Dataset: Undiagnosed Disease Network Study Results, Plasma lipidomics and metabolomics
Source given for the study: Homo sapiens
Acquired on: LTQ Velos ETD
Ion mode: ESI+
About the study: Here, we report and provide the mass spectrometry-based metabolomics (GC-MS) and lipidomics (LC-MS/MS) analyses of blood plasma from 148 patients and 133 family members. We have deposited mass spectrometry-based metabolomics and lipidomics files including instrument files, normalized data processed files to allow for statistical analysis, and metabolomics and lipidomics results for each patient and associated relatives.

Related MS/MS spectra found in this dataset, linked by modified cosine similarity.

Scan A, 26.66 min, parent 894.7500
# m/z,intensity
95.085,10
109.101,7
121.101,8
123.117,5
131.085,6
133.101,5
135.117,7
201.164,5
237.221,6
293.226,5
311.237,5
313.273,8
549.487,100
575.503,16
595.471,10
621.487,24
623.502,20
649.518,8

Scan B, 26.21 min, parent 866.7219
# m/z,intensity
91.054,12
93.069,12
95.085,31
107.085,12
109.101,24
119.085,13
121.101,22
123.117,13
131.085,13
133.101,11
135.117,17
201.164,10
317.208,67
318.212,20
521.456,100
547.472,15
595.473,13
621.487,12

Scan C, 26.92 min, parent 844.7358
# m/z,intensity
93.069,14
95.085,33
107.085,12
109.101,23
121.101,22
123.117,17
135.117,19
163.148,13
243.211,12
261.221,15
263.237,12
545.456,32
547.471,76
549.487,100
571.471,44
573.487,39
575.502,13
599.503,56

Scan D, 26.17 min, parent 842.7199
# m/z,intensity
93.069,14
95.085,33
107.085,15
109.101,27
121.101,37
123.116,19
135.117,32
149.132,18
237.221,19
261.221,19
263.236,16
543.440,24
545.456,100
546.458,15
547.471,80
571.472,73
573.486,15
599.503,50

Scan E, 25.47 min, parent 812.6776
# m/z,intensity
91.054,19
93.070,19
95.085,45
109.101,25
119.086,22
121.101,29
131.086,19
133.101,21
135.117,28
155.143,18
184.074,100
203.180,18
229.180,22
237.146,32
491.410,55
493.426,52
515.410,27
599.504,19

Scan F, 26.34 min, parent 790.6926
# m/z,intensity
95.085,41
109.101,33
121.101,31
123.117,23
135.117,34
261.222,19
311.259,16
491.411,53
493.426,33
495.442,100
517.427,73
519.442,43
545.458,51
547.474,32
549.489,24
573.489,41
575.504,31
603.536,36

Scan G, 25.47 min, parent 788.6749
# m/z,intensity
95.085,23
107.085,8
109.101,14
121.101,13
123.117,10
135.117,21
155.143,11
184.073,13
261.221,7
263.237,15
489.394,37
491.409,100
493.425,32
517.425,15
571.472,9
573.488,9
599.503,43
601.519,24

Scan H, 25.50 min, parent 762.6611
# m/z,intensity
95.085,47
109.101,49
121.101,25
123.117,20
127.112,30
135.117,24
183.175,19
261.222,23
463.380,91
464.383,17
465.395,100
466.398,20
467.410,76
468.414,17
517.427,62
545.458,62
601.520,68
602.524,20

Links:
C vs D: delta m/z 2.016, +H2
D vs G: delta m/z 54.045, +C4H6
C vs F: delta m/z 54.043, +C4H6
A vs C: delta m/z 50.014, +C4H2
C vs H: delta m/z 82.075, +C6H10
E vs G: delta m/z 24.003, +C2
A vs B: delta m/z 28.028, +C2H4

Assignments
D: triacylglycerol; TG 50:5; C53H92O6; [M+NH4]+.
C: Level 3: TG 50:4 | C53H94O6 | [M+NH4]+.
G: Level 3: TG 46:4 | C49H86O6 | [M+NH4]+.
F: Lipid: TG 46:3 (C49H88O6, [M+NH4]+).
A: triacylglycerol; TG 54:7; C57H96O6; [M+NH4]+. Sum composition; the individual chains are not resolved.
H: Level 3: TG 44:3 | C47H84O6 | [M+NH4]+.
E: Lipid: TG 48:6 (C51H86O6, [M+NH4]+).
B: Fragments: 521.456 C33H61O4+, 109.101 C8H13+, 95.085 C7H11+. Tentative composition C55H96NO6+.
